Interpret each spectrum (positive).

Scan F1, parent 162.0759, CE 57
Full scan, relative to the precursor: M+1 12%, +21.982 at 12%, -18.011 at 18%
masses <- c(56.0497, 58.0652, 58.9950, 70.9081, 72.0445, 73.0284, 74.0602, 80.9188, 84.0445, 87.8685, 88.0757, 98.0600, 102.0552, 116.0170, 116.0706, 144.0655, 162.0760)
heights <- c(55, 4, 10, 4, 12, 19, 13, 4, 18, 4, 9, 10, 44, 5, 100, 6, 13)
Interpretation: Likely formula C6H11NO4 ([M+H]+, ion C6H12NO4+). Class: Carboxylic acids and derivatives. Estimated probability 0.96. tR 8.7 min.

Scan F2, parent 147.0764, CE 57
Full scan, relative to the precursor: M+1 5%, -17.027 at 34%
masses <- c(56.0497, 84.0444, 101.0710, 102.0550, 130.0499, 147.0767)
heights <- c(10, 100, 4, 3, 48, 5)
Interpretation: [M+H]+ of Glutamine (C5H10N2O3); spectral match. N=C(O)CCC(N)C(=O)O Regioisomers cannot be ruled out by MS2. Compound class: Carboxylic acids and derivatives. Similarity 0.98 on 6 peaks. tR 8.7 min.

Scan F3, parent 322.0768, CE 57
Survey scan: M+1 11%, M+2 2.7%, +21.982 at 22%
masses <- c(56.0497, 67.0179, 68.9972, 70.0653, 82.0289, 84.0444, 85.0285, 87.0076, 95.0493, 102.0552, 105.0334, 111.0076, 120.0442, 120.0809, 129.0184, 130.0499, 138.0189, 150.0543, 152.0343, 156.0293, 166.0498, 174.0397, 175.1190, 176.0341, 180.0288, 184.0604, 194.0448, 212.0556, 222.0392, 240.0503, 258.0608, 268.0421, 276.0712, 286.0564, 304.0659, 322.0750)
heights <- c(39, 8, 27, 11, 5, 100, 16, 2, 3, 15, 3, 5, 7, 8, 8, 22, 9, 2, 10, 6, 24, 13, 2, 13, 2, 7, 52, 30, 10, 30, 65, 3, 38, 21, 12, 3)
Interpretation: Ion formula C11H16NO10+; adduct and structure open. Class: Carboxylic acids and derivatives. Estimated probability 1.00. tR 8.7 min.

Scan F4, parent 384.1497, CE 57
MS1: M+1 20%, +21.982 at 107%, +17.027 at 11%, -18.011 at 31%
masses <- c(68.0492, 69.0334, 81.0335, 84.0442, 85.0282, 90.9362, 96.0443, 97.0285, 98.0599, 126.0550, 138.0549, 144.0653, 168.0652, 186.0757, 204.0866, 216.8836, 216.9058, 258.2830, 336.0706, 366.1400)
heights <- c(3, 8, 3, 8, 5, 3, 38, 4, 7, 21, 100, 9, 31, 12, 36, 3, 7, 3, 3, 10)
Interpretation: Level 2: Gal.beta.1-4GlcNAc | C14H25NO11 | [M+H]+ | CC(=O)NC1C(O)OC(CO)C(OC2OC(CO)C(O)C(O)C2O)C1O A positional isomer or stereoisomer could give the same spectrum. (Organooxygen compounds). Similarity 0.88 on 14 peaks. tR 8.6 min.

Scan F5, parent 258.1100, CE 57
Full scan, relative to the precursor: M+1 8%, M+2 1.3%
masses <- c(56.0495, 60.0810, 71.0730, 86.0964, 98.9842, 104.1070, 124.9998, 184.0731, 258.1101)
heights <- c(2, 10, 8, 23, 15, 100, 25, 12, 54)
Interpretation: Neutral formula C8H20NO6P ([M+H]+); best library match Glycero-3-phosphocholine, SMILES C[N+](C)(C)CCOP(=O)([O-])OCC(O)CO. Class: Lipids and lipid-like molecules / Glycerophospholipids. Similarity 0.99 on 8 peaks. tR 8.7 min.

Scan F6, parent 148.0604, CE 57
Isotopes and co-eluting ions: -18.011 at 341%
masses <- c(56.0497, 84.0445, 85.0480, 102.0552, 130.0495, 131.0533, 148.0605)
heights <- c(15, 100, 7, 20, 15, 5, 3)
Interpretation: glutamic acid, C5H9NO4, [M+H]+, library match (level 2). SMILES NC(CCC(=O)O)C(=O)O. Class: Carboxylic acids and derivatives. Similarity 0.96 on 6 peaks. tR 8.7 min.

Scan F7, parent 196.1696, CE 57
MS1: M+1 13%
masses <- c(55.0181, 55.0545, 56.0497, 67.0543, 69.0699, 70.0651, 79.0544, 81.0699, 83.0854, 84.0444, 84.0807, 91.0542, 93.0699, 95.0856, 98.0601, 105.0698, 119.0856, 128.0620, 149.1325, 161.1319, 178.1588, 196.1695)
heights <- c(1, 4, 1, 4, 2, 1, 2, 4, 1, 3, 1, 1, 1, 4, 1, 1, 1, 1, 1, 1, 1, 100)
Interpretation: Ion formula C12H22NO+; adduct and structure open. Estimated probability 1.00. tR 8.6 min.

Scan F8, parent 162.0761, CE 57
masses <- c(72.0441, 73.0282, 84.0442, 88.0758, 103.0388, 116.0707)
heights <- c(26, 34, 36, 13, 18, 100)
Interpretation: Likely formula C6H11NO4 ([M+H]+, ion C6H12NO4+). Estimated probability 0.94. tR 8.6 min.

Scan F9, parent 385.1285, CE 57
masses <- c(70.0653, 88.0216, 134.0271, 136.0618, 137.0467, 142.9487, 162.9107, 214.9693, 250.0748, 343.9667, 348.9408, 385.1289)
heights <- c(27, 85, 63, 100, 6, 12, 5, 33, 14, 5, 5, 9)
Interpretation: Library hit: S-adenosylhomocysteine; C14H20N6O5S; [M+H]+; Nc1ncnc2c1ncn2C1OC(CSCCC(N)C(=O)O)C(O)C1O. Stereochemistry is not determined. Belongs to Nucleosides, nucleotides, and analogues / 5-deoxyribonucleosides. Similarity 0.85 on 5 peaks. tR 8.7 min.

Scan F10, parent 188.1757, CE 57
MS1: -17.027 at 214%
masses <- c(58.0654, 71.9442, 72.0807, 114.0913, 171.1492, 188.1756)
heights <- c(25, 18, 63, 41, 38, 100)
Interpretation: Likely formula C9H21N3O ([M+H]+, ion C9H22N3O+). Class: Carboximidic acids and derivatives. Estimated probability 0.98. tR 8.6 min.
Ranked candidates for C9H21N3O [M+H]+: N8-Acetylspermidine, CC(=O)NCCCCNCCCN, p=0.30; N1-Acetylspermidine, CC(=O)NCCCNCCCCN, p=0.04; other, p=0.66

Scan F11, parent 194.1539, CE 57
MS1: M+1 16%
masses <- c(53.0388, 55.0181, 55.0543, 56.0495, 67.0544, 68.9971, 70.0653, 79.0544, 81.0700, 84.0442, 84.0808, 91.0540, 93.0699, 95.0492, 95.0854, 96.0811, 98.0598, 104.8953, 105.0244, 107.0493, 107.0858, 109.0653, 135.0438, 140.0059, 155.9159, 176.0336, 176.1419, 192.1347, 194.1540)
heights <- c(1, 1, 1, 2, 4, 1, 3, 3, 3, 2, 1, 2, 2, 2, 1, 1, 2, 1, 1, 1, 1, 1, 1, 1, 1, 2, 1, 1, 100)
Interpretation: Likely formula C12H19NO ([M+H]+, ion C12H20NO+). Estimated probability 0.84. tR 8.7 min.
Ranked candidates for C12H19NO [M+H]+: 1-azatricyclo[7.3.1.05,13]tridecan-2-one, O=C1CCC2CCCC3CCCN1C32, p=0.15; 4-methyl-9-azatricyclo[7.3.0.03,5]dodecan-8-one, CC1C2CCC(=O)N3CCCC3CC12, p=0.06; C=CCC1CCCC(=O)N2CCCC12, p=0.05; other, p=0.74

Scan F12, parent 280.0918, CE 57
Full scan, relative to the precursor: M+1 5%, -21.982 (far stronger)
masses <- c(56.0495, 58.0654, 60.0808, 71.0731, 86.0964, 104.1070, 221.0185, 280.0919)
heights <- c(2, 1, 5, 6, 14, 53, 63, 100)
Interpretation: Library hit: Glycero-3-phosphocholine; C8H20NO6P; [M+Na]+; C[N+](C)(C)CCOP(=O)([O-])OCC(O)CO. (Lipids and lipid-like molecules > Glycerophospholipids). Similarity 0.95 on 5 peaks. tR 8.6 min.

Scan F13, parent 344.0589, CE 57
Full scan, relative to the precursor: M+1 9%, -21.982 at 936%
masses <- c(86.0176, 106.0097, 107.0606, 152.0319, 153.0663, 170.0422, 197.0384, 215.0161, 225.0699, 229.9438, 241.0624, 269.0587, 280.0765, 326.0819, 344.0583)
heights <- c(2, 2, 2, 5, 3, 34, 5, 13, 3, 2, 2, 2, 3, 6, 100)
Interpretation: Likely formula C11H15NO10 ([M+Na]+, ion C11H15NNaO10+). Class: Carboxylic acids and derivatives. Estimated probability 0.98. tR 8.6 min.
Ranked candidates for C11H15NO10 [M+Na]+: O=C(O)CCC(NC(=O)CC(O)(CC(=O)O)C(=O)O)C(=O)O, p=0.16; O=C(O)CCC(NC(=O)C(O)(CC(=O)O)CC(=O)O)C(=O)O, p=0.10; NC(CCC(=O)OC(CC(=O)O)(CC(=O)O)C(=O)O)C(=O)O, p=0.09; NC(CCC(=O)O)C(=O)OC(CC(=O)O)(CC(=O)O)C(=O)O, p=0.08; NC(CCC(=O)O)C(=O)OC(=O)CC(O)(CC(=O)O)C(=O)O, p=0.05; other, p=0.52

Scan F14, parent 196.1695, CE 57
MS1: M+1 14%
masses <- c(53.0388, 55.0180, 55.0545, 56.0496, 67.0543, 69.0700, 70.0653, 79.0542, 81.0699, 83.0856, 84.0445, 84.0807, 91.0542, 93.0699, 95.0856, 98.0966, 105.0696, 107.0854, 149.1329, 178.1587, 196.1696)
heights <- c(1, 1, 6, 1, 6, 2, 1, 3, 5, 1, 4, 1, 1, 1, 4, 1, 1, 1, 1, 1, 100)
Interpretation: Likely formula C12H21NO ([M+H]+, ion C12H22NO+). Estimated probability 0.75. tR 8.6 min.
Ranked candidates for C12H21NO [M+H]+: 5-[(E)-oct-1-enyl]pyrrolidin-2-one, CCCCCCC=CC1CCC(=O)N1, p=0.17; other, p=0.83

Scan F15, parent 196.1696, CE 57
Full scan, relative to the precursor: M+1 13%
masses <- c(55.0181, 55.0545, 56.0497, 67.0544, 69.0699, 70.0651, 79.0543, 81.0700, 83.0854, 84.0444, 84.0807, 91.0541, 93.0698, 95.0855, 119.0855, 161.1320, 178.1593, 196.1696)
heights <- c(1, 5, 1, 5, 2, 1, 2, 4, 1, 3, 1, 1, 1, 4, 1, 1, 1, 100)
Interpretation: Ion formula C12H22NO+; adduct and structure open. Estimated probability 1.00. tR 8.7 min.

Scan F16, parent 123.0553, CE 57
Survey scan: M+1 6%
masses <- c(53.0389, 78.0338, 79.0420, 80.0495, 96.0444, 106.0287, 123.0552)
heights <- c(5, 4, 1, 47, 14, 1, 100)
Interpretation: C6H6N2O, seen as [M+H]+. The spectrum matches Nicotinamide, N=C(O)c1cccnc1 (MSI level 2). Regioisomers cannot be ruled out by MS2. Compound class: Organoheterocyclic compounds / Pyridines and derivatives. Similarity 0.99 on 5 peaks. tR 8.7 min.

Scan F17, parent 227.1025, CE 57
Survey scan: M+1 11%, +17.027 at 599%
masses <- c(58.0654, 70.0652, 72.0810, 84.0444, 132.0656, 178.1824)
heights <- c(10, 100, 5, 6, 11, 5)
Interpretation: Ion formula C10H15N2O4+; adduct and structure open. Class: Carboxylic acids and derivatives. Estimated probability 0.99. tR 8.7 min.

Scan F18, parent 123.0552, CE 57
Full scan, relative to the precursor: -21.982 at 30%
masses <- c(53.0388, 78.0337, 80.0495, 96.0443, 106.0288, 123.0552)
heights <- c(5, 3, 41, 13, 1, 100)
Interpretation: Level 2: Nicotinamide | C6H6N2O | [M+H]+ | N=C(O)c1cccnc1. Compound class: Organoheterocyclic compounds / Pyridines and derivatives. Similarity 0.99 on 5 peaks. tR 8.6 min.

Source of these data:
Species: Homo sapiens; Rickettsia parkeri
Mass spectrometer: Thermo Q Exactive HF hybrid Orbitrap
Sample: material: A549 cells; treatment: Rickettsia parkeri infection; strain: A549; time: 4 days; genotype: Rickettsia parkeri & human
Title: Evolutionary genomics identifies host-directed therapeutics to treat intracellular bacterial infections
